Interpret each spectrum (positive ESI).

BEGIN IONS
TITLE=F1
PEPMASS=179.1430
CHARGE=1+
179.1428 999 precursor
161.1323 333 C12H17+
123.0802 76 C8H11O+
121.1010 415
119.0854 99 C9H11+
109.1011 318 C8H13+
109.0647 129 C7H9O+
107.0854 126 C8H11+
95.0490 95 C6H7O+
85.0648 92 C5H9O+
END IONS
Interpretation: Composition C12H19O+; not identified further. Elutes at 10.0 min.

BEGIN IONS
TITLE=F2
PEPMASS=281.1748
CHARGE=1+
281.1743 831 precursor
263.1638 999 C16H23O3+
263.1065 336
249.1482 223 C15H21O3+
235.1693 251 C15H23O2+
193.0859 230 C11H13O3+
133.0647 415 C9H9O+
109.1012 214 C8H13+
95.0855 250 C7H11+
81.0700 225 C6H9+
END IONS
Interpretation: Ion C16H25O4+, likely [M+H]+ of C16H24O4; structure open. Elutes at 9.9 min.
Chance of each structure for C16H24O4 [M+H]+: 15% CC1CCCC=CC2CC(O)CC2C(O)C=CC(=O)O1; 85% none of these

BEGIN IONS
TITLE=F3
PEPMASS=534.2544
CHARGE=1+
155.0703 999 C8H11O3+
133.1010 515
121.1011 531
119.0855 591 C9H11+
109.1013 594 C8H13+
109.0649 483 C7H9O+
107.0854 629 C8H11+
95.0855 559 C7H11+
95.0491 474 C6H7O+
93.0699 489 C7H9+
END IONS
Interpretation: Ion C24H40NO12+, likely [M+NH4]+ of C24H36O12; structure open. Elutes at 9.9 min.
Chance of each structure for C24H36O12 [M+NH4]+: 37% CC1CC(=O)OC(C)CC(=O)OC(C)CC(=O)OC(C)CC(=O)OC(C)CC(=O)OC(C)CC(=O)O1; 63% none of these

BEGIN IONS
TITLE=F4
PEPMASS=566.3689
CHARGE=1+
566.3691 999 precursor
548.3578 921 C31H50NO7+
530.3463 146 C31H48NO6+
504.3672 166 C30H50NO5+
486.3572 171 C30H48NO4+
280.1904 177 C16H26NO3+
126.0913 179 C7H12NO+
95.0855 189 C7H11+
95.0491 150 C6H7O+
81.0700 133 C6H9+
END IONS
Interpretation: Ion formula probably C31H52NO8+. Elutes at 9.9 min.

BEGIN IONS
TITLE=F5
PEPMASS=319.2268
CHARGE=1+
319.2259 647 precursor
301.2159 999 C20H29O2+
283.2055 775 C20H27O+
255.2106 381 C19H27+
177.0909 417 C11H13O2+
121.1011 361
109.1012 346 C8H13+
107.0855 470 C8H11+
95.0855 408 C7H11+
81.0700 434 C6H9+
END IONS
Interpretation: Composition C20H31O3+; not identified further. Elutes at 10.1 min.

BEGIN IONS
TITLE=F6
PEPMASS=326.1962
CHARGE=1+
309.1698 552 C17H25O5+
308.2225 309
225.1121 999 C12H17O4+
207.1015 321 C12H15O3+
183.1015 541 C10H15O3+
130.0862 519 C6H12NO2+
128.0705 123 C6H10NO2+
111.0440 132 C6H7O2+
95.0855 134 C7H11+
81.0701 114 C6H9+
END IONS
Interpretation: Composition C17H28NO5+; not identified further. Elutes at 10.0 min.

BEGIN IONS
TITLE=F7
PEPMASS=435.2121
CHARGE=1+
435.2085 90 precursor
321.1438 999 C12H27NaO6P+
221.0551 107 C6H15NaO5P+
203.0442 73 C6H13NaO4P+
146.9817 261 C2H5NaO4P+
115.0754 250 C6H11O2+
95.0855 40 C7H11+
END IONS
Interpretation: Ion C18H37NaO8P+, likely [M+Na]+ of C18H37O8P; structure open. Likely class: Organic phosphoric acids and derivatives. Elutes at 10.2 min.
Chance of each structure for C18H37O8P [M+Na]+: 11% bis(2-butoxyethyl) 2-(4-oxobutoxy)ethyl phosphate, CCCCOCCOP(=O)(OCCOCCCC)OCCOCCCC=O; 8% CCCCOCCOP(=O)(OCCOCCCC)OCCOC(=O)CCC (in silico); 3% CCCCOCCOP(=O)(OCCOCCCC)OCCOC(=O)C(C)C (in silico); 78% none of these

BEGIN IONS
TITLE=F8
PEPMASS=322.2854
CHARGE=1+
322.2845 348 precursor
263.2369 999 C18H31O+
245.2263 59 C18H29+
205.1222 67
165.1273 64 C11H17O+
137.1324 46 C10H17+
99.0815 186
95.0866 43
95.0502 100
81.0711 44
END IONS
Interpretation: Composition C19H36N3O+; not identified further. Elutes at 9.8 min.

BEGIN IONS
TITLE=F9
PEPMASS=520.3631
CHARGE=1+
520.3633 999 precursor
502.3529 144 C30H48NO5+
236.1493 650 C10H22NO5+
184.0733 784
144.1019 86 C7H14NO2+
107.0855 55 C8H11+
95.0855 66 C7H11+
93.0699 58 C7H9+
86.0965 91
81.0701 54 C6H9+
END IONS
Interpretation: [M+H]+ of LDGTS 20:5, C30H49NO6 (rule-based lipid annotation). Elutes at 10.0 min.

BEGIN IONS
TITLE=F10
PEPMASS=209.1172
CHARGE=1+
209.1167 999 precursor
135.0803 873 C9H11O+
123.1167 471 C9H15+
111.0440 719 C6H7O2+
109.1012 497 C8H13+
107.0855 437 C8H11+
99.0440 366 C5H7O2+
95.0491 752 C6H7O+
85.0285 820 C4H5O2+
81.0700 407 C6H9+
END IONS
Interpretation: Composition C12H17O3+; not identified further. Elutes at 10.1 min.

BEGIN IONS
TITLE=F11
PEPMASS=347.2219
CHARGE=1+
347.2214 380 precursor
329.2116 254 C21H29O3+
269.1898 271 C19H25O+
255.1742 264 C18H23O+
147.1167 203 C11H15+
119.0854 202 C9H11+
109.1012 999 C8H13+
107.0855 219 C8H11+
95.0855 234 C7H11+
81.0700 247 C6H9+
END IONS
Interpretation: Composition C21H31O4+; not identified further. Elutes at 10.2 min.

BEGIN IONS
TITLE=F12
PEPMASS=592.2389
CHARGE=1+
231.1382 536 C15H19O2+
213.1273 342 C15H17O+
185.1323 319 C14H17+
145.1013 348 C11H13+
121.1010 331
107.0855 426 C8H11+
95.0855 383 C7H11+
95.0127 999 C5H3O2+
93.0699 360 C7H9+
81.0700 340 C6H9+
END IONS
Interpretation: Ion C29H38NO12+, likely [M+NH4]+ of C29H34O12; structure open. Likely class: Prenol lipids. Elutes at 9.9 min.

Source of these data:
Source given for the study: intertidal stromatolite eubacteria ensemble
Mass spectrometer: Q Exactive
Preparation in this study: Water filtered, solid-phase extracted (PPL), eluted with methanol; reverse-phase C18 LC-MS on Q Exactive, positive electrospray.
Material: pool water (dissolved organic matter)
Method: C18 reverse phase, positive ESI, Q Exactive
Site: S8
Setting: stromatolite barrage pool
Extract: methanol (100%)
Study: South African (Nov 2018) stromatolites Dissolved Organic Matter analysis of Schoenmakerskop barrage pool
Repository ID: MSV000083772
